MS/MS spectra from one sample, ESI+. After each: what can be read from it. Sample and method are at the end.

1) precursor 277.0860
W, below 10%: 231.0806 [C17H11O+ loss of CH2O2] / 221.0958 [C16H13O+ loss of C2O2] / 203.0850 [C16H11+ loss of C2H2O3] / 81.0699 / 219.0810 [C16H11O+ loss of C2H2O2] / 121.1016 / 178.0780 [C14H10+•] / 95.0851 | M, 10-30%: 249.0910 [C17H13O2+ loss of CO] | Vs, above 70% of base peak: 277.0861 [C18H13O3+ precursor]
Call: Likely formula C18H12O3 ([M+H]+, ion C18H13O3+). RT = 3.4 min.
Chance of each structure for C18H12O3 [M+H]+: Tanshinone I, Cc1coc2c1C(=O)C(=O)c1c-2ccc2c(C)cccc12: 25%; other: 75%

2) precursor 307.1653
W, below 10%: 126.0915 [C7H12NO+] / 57.9725 | M, 10-30%: 138.0914 [C8H12NO+] / 182.0815 [C9H12NO3+] / 136.0758 [C8H10NO+] / 152.0706 [C8H10NO2+] | Vs, above 70% of base peak: 164.0707 [C9H10NO2+]
Call: The ion is C16H23N2O4+. RT = 3.0 min

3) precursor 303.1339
W, below 10%: 286.1289 / 229.1329 [C14H17N2O+ loss of C2H2O3] / 215.0812 [C12H11N2O2+ loss of C4H8O2] / 212.1071 [C14H14NO+ loss of C2H5NO3] / 228.0897 | M, 10-30%: 243.1130 [C14H15N2O2+ loss of C2H4O2] / 303.1344 [C16H19N2O4+ precursor] | S, 30-70%: 257.1282 [C15H17N2O2+ loss of CH2O2] / 258.1124 [C15H16NO3+ loss of CH3NO] | Vs, above 70% of base peak: 285.1234 [C16H17N2O3+ loss of H2O]
Call: Likely formula C16H18N2O4 ([M+H]+, ion C16H19N2O4+). RT = 3.2 min.
Chance of each structure for C16H18N2O4 [M+H]+: C=CC1=C(C)C(=CC2=C(C)C(CCC(=O)O)C(=O)N2)NC1=O: 38%; C=CC1=C(C)C(=O)NC1=CC1=C(C)C(CCC(=O)O)C(=O)N1: 35%; other: 27%

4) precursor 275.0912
W, below 10%: 91.0541 [C7H7+] / 183.0807 [C13H11O+ loss of C2H4O4] / 257.0810 [C15H13O4+ loss of H2O] | M, 10-30%: 86.0599 / 119.0491 [C8H7O+] / 107.0492 [C7H7O+] / 211.0749 [C14H11O2+ loss of CH2O2 + H2O] / 215.0697 [C13H11O3+ loss of C2H4O2] | S, 30-70%: 135.0440 [C8H7O2+] | Vs, above 70% of base peak: 229.0860 [C14H13O3+ loss of CH2O2]
Call: Likely formula C15H14O5 ([M+H]+, ion C15H15O5+). Class: Stilbenes. RT = 3.0 min

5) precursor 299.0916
W, below 10%: 211.0752 [C14H11O2+ loss of C3H4O3] / 281.0808 [C17H13O4+ loss of H2O] / 254.0909 / 207.0807 / 258.0845 | M, 10-30%: 271.0969 [C16H15O4+ loss of CO] | S, 30-70%: 257.0810 [C15H13O4+ loss of C2H2O] / 225.0910 [C15H13O2+ loss of C2H2O3] | Vs, above 70% of base peak: 253.0861 [C16H13O3+ loss of CH2O2] / 299.0916 [C17H15O5+ precursor]
Call: The ion is C17H15O5+. RT = 3.2 min

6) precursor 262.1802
W, below 10%: 245.0122 / 85.0649 [C5H9O+] | M, 10-30%: 87.0441 [C4H7O2+] | S, 30-70%: 176.1436 [C12H18N+ loss of C4H6O2] | Vs, above 70% of base peak: 262.1803 [C16H24NO2+ precursor]
Call: The ion is C16H24NO2+. RT = 3.4 min

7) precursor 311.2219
W, below 10%: 93.0699 [C7H9+] | M, 10-30%: 293.2109 [C18H29O3+ loss of H2O] / 275.2007 [C18H27O2+ loss of 2 H2O] / 107.0854 [C8H11+] / 81.0700 [C6H9+] / 95.0854 [C7H11+] / 55.0183 [C3H3O+] / 311.2212 [C18H31O4+ precursor] / 121.1012 [C9H13+] | Vs, above 70% of base peak: 125.0962 [C8H13O+]
Call: The ion is C18H31O4+. RT = 3.5 min

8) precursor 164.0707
W, below 10%: 72.9376 / 131.9743 / 141.9782 / 137.0791 / 93.0697 / 90.9478 / 91.0541 | M, 10-30%: 164.0708 [C9H10NO2+ precursor] / 113.9638 | Vs, above 70% of base peak: 136.0758 [C8H10NO+ loss of CO]
Call: The ion is C9H10NO2+. RT = 3.4 min.
Chance of each structure for C9H11NO3 [M+H-H2O]+: Tyrosine, NC(Cc1ccc(O)cc1)C(=O)O: 15%; 2-(2-imino-6-oxocyclohexylidene)propanoic acid, CC(C(=O)O)=C1C(=N)CCCC1=O: 5%; CC(=O)c1c(CO)cnc(C)c1O: 4%; 3-Hydroxyphenylalanine, NC(Cc1cccc(O)c1)C(=O)O: 3%; other: 73%

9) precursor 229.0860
M, 10-30%: 183.0804 [C13H11O+ loss of CH2O2] / 165.0699 [C13H9+ loss of CH2O2 + H2O] / 211.0757 [C14H11O2+ loss of H2O] / 111.0437 [C6H7O2+] / 145.0649 [C10H9O+ loss of C4H4O2] | S, 30-70%: 229.0857 [C14H13O3+ precursor] / 91.0543 [C7H7+] | Vs, above 70% of base peak: 135.0440 [C8H7O2+ loss of C6H6O] / 107.0491 [C7H7O+] / 119.0493 [C8H7O+]
Call: The ion is C14H13O3+. Class: Stilbenes. RT = 3.0 min

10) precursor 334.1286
W, below 10%: 272.1008 / 281.0812 [C17H13O4+ loss of 2 H2O + NH3] / 197.0947 / 131.9002 | M, 10-30%: 257.0805 [C15H13O4+ loss of C2H7NO2] / 300.0935 | S, 30-70%: 253.0862 [C16H13O3+ loss of CH7NO3] / 225.0910 [C15H13O2+] | Vs, above 70% of base peak: 271.0969 [C16H15O4+ loss of CH5NO2] / 299.0915 [C17H15O5+ loss of H2O + NH3]
Call: Likely formula C17H16O6 ([M+NH4]+, ion C17H20NO6+). RT = 3.2 min.
Chance of each structure for C17H16O6 [M+NH4]+: O=C(O)Cc1cc(Cc2ccc(O)c(CC(=O)O)c2)ccc1O: 20%; O=C(O)CCc1ccc(O)c(-c2cc(CC(=O)O)ccc2O)c1 (in silico): 4%; other: 76%

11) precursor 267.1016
W, below 10%: 239.1073 [C16H15O2+ loss of CO] / 91.1236 | M, 10-30%: 221.0961 [C16H13O+ loss of CH2O2] / 207.0811 [C15H11O+ loss of C2H4O2] / 119.0495 [C8H7O+] | S, 30-70%: 107.0491 [C7H7O+] / 249.0907 [C17H13O2+ loss of H2O] / 145.0647 [C10H9O+] | Vs, above 70% of base peak: 267.0986 [C17H15O3+ precursor] / 225.0908 [C15H13O2+ loss of C2H2O]
Call: The ion is C17H15O3+. RT = 3.0 min

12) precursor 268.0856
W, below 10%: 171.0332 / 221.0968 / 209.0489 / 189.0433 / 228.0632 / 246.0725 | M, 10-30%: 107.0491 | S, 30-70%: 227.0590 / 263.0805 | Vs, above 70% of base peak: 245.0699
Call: Not annotated. RT = 3.2 min

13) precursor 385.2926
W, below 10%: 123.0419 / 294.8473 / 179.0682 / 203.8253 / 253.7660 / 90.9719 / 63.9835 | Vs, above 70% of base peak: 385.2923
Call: Unknown. RT = 3.6 min

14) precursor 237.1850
M, 10-30%: 177.1639 [C13H21+ loss of C2H4O2] / 137.1324 [C10H17+] / 107.0854 [C8H11+] / 83.0856 [C6H11+] | S, 30-70%: 237.1848 [C15H25O2+ precursor] / 121.1012 [C9H13+] / 81.0701 [C6H9+] / 123.1169 [C9H15+] | Vs, above 70% of base peak: 95.0856 [C7H11+] / 109.1013 [C8H13+]
Call: Likely formula C15H24O2 ([M+H]+, ion C15H25O2+). RT = 3.1 min

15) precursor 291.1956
M, 10-30%: 149.0962 [C10H13O+] / 81.0700 [C6H9+] / 93.0698 [C7H9+] / 219.1378 [C14H19O2+ loss of C4H8O] / 145.1009 [C11H13+] / 135.0801 [C9H11O+] / 57.0338 / 131.0855 [C10H11+] | S, 30-70%: 273.1851 [C18H25O2+ loss of H2O] | Vs, above 70% of base peak: 291.1948 [C18H27O3+ precursor]
Call: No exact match. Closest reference: 8-[3-oxo-2-[(E)-pent-2-enyl]cyclopenten-1-yl]octanoic acid, CCC=CCC1=C(CCCCCCCC(=O)O)CCC1=O ([M+H]+ 293.2111), shifted by -2.0157 (-H2). Ion C18H27O3+, neutral C18H26O3. Treat the relationship as a lead only. RT = 3.6 min

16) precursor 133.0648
W, below 10%: 91.0544 [C7H7+ loss of C2H2O] / 122.0194 / 72.9373 / 99.0032 / 106.0733 / 79.0545 / 130.9673 / 103.0539 | S, 30-70%: 105.0699 [C8H9+ loss of CO] | Vs, above 70% of base peak: 133.0648 [C9H9O+ precursor]
Call: The ion is C9H9O+. RT = 3.5 min

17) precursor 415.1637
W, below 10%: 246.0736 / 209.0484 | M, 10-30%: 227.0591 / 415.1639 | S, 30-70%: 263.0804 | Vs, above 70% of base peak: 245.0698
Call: Unassigned. RT = 3.2 min

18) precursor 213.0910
W, below 10%: 167.0856 [C13H11+ loss of CH2O2] / 107.0492 [C7H7O+] / 177.0696 / 95.0492 / 198.0673 / 120.0574 | M, 10-30%: 213.0913 [C14H13O2+ precursor] / 195.0806 [C14H11O+ loss of H2O] | S, 30-70%: 91.0543 [C7H7+] | Vs, above 70% of base peak: 119.0492 [C8H7O+ loss of C6H6O]
Call: The ion is C14H13O2+. Class: Stilbenes. RT = 3.6 min

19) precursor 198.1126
W, below 10%: 91.0542 [C7H7+] / 125.0790 / 152.1070 / 121.0644 / 96.0814 / 180.0656 | M, 10-30%: 138.0913 [C8H12NO+ loss of C2H4O2] / 166.0863 [C9H12NO2+ loss of CH4O] | S, 30-70%: 198.1127 [C10H16NO3+ precursor] | Vs, above 70% of base peak: 124.0758 [C7H10NO+ loss of C3H6O2]
Call: Likely formula C10H15NO3 ([M+H]+, ion C10H16NO3+). RT = 3.0 min

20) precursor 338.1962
W, below 10%: 55.0547 [C4H7+] / 74.0050 / 297.3177 / 129.1047 | M, 10-30%: 238.1434 [C13H20NO3+] / 101.0595 [C5H9O2+] | S, 30-70%: 220.1333 [C13H18NO2+] | Vs, above 70% of base peak: 338.1977 [C18H28NO5+ precursor]
Call: The ion is C18H28NO5+. RT = 3.0 min.
Chance of each structure for C18H27NO5 [M+H]+: Neosarranicine, CC=C(C)C(=O)OC1CCN2CCC(COC(=O)C(=CC)CO)C12: 11%; 3,6-tigloyloxy-7-hydroxytropane, CC=C(C)C(=O)OC1CC2C(O)C(OC(=O)C(C)=CC)C(C1)N2C: 6%; other: 83%

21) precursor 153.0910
M, 10-30%: 111.0805 [C7H11O+ loss of C2H2O] / 109.0648 [C7H9O+ loss of C2H4O] / 79.0544 [C6H7+ loss of C3H6O2] / 81.0700 [C6H9+ loss of C3H4O2] / 111.9683 / 127.0752 [C7H11O2+ loss of C2H2] | S, 30-70%: 135.0804 [C9H11O+ loss of H2O] / 93.0699 [C7H9+ loss of C2H4O2] / 107.0855 [C8H11+ loss of CH2O2] | Vs, above 70% of base peak: 153.0910 [C9H13O2+ precursor]
Call: The ion is C9H13O2+. RT = 3.1 min

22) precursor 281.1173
W, below 10%: 237.0901 [C16H13O2+ loss of C2H4O] / 239.1066 [C16H15O2+ loss of C2H2O] / 263.0701 | M, 10-30%: 187.0754 [C12H11O2+ loss of C6H6O] / 133.0648 [C9H9O+] / 161.0596 [C10H9O2+] / 145.0644 [C10H9O+] | S, 30-70%: 263.1062 [C18H15O2+ loss of H2O] | Vs, above 70% of base peak: 281.1167 [C18H17O3+ precursor] / 107.0492 [C7H7O+]
Call: The ion is C18H17O3+. RT = 3.2 min

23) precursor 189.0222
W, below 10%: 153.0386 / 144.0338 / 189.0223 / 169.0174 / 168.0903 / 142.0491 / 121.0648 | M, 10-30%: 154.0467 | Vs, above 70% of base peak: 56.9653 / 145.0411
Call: Unassigned. RT = 3.6 min

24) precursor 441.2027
W, below 10%: 279.9794 / 111.0529 / 97.9039 | M, 10-30%: 265.1542 [C14H21N2O3+] / 145.0282 [C9H5O2+] | Vs, above 70% of base peak: 177.0548 [C10H9O3+ feruloyl acylium]
Call: C24H28N2O6, seen as [M+H]+; assigned to Diferuloyl putrescine, COc1cc(C=CC(=O)NCCCCNC(=O)C=Cc2ccc(O)c(OC)c2)ccc1O. RT = 3.7 min.
Chance of each structure for C24H28N2O6 [M+H]+: Diferuloyl putrescine, COc1cc(C=CC(=O)NCCCCNC(=O)C=Cc2ccc(O)c(OC)c2)ccc1O: 93%; other: 7%

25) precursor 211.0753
W, below 10%: 193.0642 [C14H9O+ loss of H2O] / 81.0698 / 55.0183 [C3H3O+] / 83.0858 | M, 10-30%: 165.0693 [C13H9+ loss of CH2O2] / 97.0648 / 155.0855 [C12H11+ loss of C2O2] / 56.9652 | S, 30-70%: 183.0805 [C13H11O+ loss of CO] | Vs, above 70% of base peak: 211.0755 [C14H11O2+ precursor]
Call: The ion is C14H11O2+. RT = 2.9 min.
Chance of each structure: Resveratrol, Oc1ccc(C=Cc2cc(O)cc(O)c2)cc1 as [M+H-H2O]+: 15%; O=C1C=C2C=C3C=CC=CC(=CC=C2O1)C3 as [M+H]+: 4%; other: 81%

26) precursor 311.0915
W, below 10%: 248.0780 / 293.1706 / 293.1370 | M, 10-30%: 107.0491 [C7H7O+] / 311.0919 [C18H15O5+ precursor] / 237.0902 [C16H13O2+ loss of C2H2O3] / 267.1575 | S, 30-70%: 293.0807 [C18H13O4+ loss of H2O] | Vs, above 70% of base peak: 247.0754 [C17H11O2+ loss of CH2O2 + H2O] / 265.0860 [C17H13O3+ loss of CH2O2]
Call: Likely formula C18H14O5 ([M+H]+, ion C18H15O5+). RT = 3.1 min

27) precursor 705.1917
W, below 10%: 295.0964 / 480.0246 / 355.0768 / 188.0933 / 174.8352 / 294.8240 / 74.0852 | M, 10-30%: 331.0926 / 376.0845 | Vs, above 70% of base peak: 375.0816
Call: Not annotated. RT = 3.4 min

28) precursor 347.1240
W, below 10%: 330.1169 / 255.0764 [C14H11N2O3+ loss of C3H8O3] / 204.0634 / 293.0913 [C17H13N2O3+ loss of 3 H2O] / 301.1172 / 273.0866 [C14H13N2O4+ loss of C3H6O2] | M, 10-30%: 283.1079 [C16H15N2O3+ loss of CH2O2 + H2O] | S, 30-70%: 347.1228 [C17H19N2O6+ precursor] / 311.1028 [C17H15N2O4+ loss of 2 H2O] | Vs, above 70% of base peak: 329.1132 [C17H17N2O5+ loss of H2O]
Call: Likely formula C17H18N2O6 ([M+H]+, ion C17H19N2O6+). RT = 3.1 min.
Chance of each structure for C17H18N2O6 [M+H]+: O=Cc1cc(CCC(=O)O)c(Cc2[nH]c(C=O)cc2CCC(=O)O)[nH]1: 21%; other: 79%

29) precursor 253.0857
W, below 10%: 197.0594 [C13H9O2+ loss of C3H4O] / 67.0183 [C4H3O+] / 226.0952 | M, 10-30%: 197.0962 [C14H13O+ loss of C2O2] / 210.0677 [C14H10O2+•] / 211.0754 [C14H11O2+ loss of C2H2O] | S, 30-70%: 253.0849 [C16H13O3+ precursor] / 207.0805 [C15H11O+ loss of CH2O2] / 179.0857 [C14H11+ loss of C2H2O3] | Vs, above 70% of base peak: 225.0910 [C15H13O2+ loss of CO]
Call: The ion is C16H13O3+. RT = 3.2 min

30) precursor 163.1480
M, 10-30%: 135.1167 [C10H15+ loss of C2H4] / 91.0542 [C7H7+ loss of C5H12] / 81.0701 [C6H9+ loss of C6H10] / 95.0856 [C7H11+ loss of C5H8] / 69.0702 [C5H9+ loss of C7H10] / 79.0545 [C6H7+ loss of C6H12] | S, 30-70%: 121.1012 [C9H13+ loss of C3H6] / 93.0699 [C7H9+ loss of C5H10] | Vs, above 70% of base peak: 107.0855 [C8H11+ loss of C4H8] / 163.1481 [C12H19+ precursor]
Call: The ion is C12H19+. RT = 2.9 min

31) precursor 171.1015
W, below 10%: 148.9769 | M, 10-30%: 125.0961 [C8H13O+ loss of CH2O2] / 107.0855 [C8H11+ loss of CH2O2 + H2O] / 79.0544 [C6H7+ loss of C3H8O3] / 81.0701 [C6H9+ loss of C3H6O3] / 69.0703 [C5H9+] / 67.0546 [C5H7+] | S, 30-70%: 83.0857 [C6H11+ loss of C3H4O3] | Vs, above 70% of base peak: 55.0548 [C4H7+] / 97.1013 [C7H13+ loss of C2H2O3]
Call: The ion is C9H15O3+. RT = 3.2 min

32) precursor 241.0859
W, below 10%: 185.0475 / 167.0379 / 229.7403 / 125.8389 | M, 10-30%: 195.0801 [C14H11O+ loss of CH2O2] | S, 30-70%: 199.0757 [C13H11O2+ loss of C2H2O] / 213.0909 [C14H13O2+ loss of CO] / 119.0492 [C8H7O+] | Vs, above 70% of base peak: 241.0868 [C15H13O3+ precursor] / 147.0440 [C9H7O2+ loss of C6H6O]
Call: Likely formula C15H12O3 ([M+H]+, ion C15H13O3+). RT = 3.6 min.
Chance of each structure for C15H12O3 [M+H]+: 2,3-bis(4-hydroxyphenyl)prop-2-enal, O=CC(=Cc1ccc(O)cc1)c1ccc(O)cc1: 6%; 3,3-bis(4-hydroxyphenyl)prop-2-enal, O=CC=C(c1ccc(O)cc1)c1ccc(O)cc1: 3%; 3-(4-hydroxyphenyl)-1H-isochromen-7-ol, Oc1ccc(C2=Cc3ccc(O)cc3CO2)cc1: 3%; other: 88%

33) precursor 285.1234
W, below 10%: 215.0826 / 212.1063 [C14H14NO+ loss of C2H3NO2] / 229.1349 / 103.1142 | M, 10-30%: 228.0894 [C13H12N2O2+•] / 229.0975 [C13H13N2O2+ loss of C3H4O] | S, 30-70%: 257.1289 [C15H17N2O2+ loss of CO] / 243.1133 [C14H15N2O2+ loss of C2H2O] | Vs, above 70% of base peak: 285.1238 [C16H17N2O3+ precursor]
Call: The ion is C16H17N2O3+. RT = 3.6 min.
Chance of each structure for C16H16N2O3 [M+H]+: CCCc1cc(=O)[nH]c2c1C(=O)C1=C(NC=CC1C)C2=O: 6%; CCC1=C(C)C(=O)n2c1cc1c(C)c(C=O)c(C)n1c2=O: 4%; other: 90%

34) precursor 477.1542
W, below 10%: 381.1116 [C25H17O4+ loss of C2H8O4] / 395.1276 [C26H19O4+ loss of CH6O4] / 413.1389 [C26H21O5+ loss of CH2O2 + H2O] / 251.0705 [C16H11O3+] / 423.1784 / 126.9462 | M, 10-30%: 424.1254 / 459.1438 [C27H23O7+ loss of H2O] / 441.1342 [C27H21O6+ loss of 2 H2O] | Vs, above 70% of base peak: 423.1226 [C27H19O5+ loss of 3 H2O]
Call: The ion is C27H25O8+. RT = 3.6 min

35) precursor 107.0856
W, below 10%: 78.9972 / 65.0390 [C5H5+ loss of C3H6] / 56.9654 / 67.0547 [C5H7+ loss of C3H4] | M, 10-30%: 95.0490 | S, 30-70%: 105.0699 / 97.0077 | Vs, above 70% of base peak: 79.0545 [C6H7+ loss of C2H4] / 91.0543 [C7H7+ loss of CH4] / 107.0856 [C8H11+ precursor]
Call: The ion is C8H11+. RT = 3.2 min.
Chance of each structure for C8H12O [M+H-H2O]+: 2,5-dimethylcyclohexa-2,4-dien-1-ol, CC1=CC=C(C)C(O)C1: 7%; 1,5-dimethylcyclohexa-2,4-dien-1-ol, CC1=CC=CC(C)(O)C1: 6%; 1,4-dimethylcyclohexa-2,4-dien-1-ol, CC1=CCC(C)(O)C=C1: 5%; other: 82%

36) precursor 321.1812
M, 10-30%: 275.1755 [C16H23N2O2+ loss of CH2O2] / 83.0856 [C6H11+] / 303.1708 [C17H23N2O3+ loss of H2O] / 196.0967 [C10H14NO3+] / 136.0758 [C8H10NO+] | S, 30-70%: 150.0915 [C9H12NO+] / 108.0808 [C7H10N+] / 126.0913 [C7H12NO+] / 178.0863 [C10H12NO2+] | Vs, above 70% of base peak: 168.1020 [C9H14NO2+]
Call: Likely formula C17H24N2O4 ([M+H]+, ion C17H25N2O4+). RT = 3.7 min

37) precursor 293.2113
M, 10-30%: 119.0856 [C9H11+] | S, 30-70%: 95.0492 [C6H7O+] / 69.0703 [C5H9+] / 81.0701 [C6H9+] / 95.0857 [C7H11+] / 93.0699 [C7H9+] / 107.0857 [C8H11+] / 67.0546 [C5H7+] | Vs, above 70% of base peak: 293.2111 [C18H29O3+ precursor] / 275.2008 [C18H27O2+ loss of H2O]
Call: The ion is C18H29O3+. RT = 3.6 min

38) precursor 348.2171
W, below 10%: 55.0547 [C4H7+] / 83.0492 [C5H7O+] / 295.0967 / 118.0652 [C8H8N+] / 231.1573 / 202.1593 [C14H20N+] | M, 10-30%: 101.0597 [C5H9O2+] / 248.1647 [C15H22NO2+] | S, 30-70%: 230.1540 [C15H20NO+] | Vs, above 70% of base peak: 348.2171 [C20H30NO4+ precursor]
Call: Ion formula probably C20H30NO4+. RT = 3.5 min

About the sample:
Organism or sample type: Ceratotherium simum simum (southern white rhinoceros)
Instrument: Q Exactive
Study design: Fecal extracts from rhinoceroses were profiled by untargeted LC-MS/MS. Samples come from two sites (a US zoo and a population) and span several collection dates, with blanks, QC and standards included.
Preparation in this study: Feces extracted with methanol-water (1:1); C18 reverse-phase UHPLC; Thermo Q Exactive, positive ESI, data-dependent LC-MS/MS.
This injection: extract: methanol-water (1:1); sex: female; health: healthy; latitude and longitude as deposited: 32.88 N, 117.23 W; setting: zoo; material: feces; method: C18 reverse phase, positive ESI, Q Exactive
Study: SD Zoo - Rhino fecal samples 2019
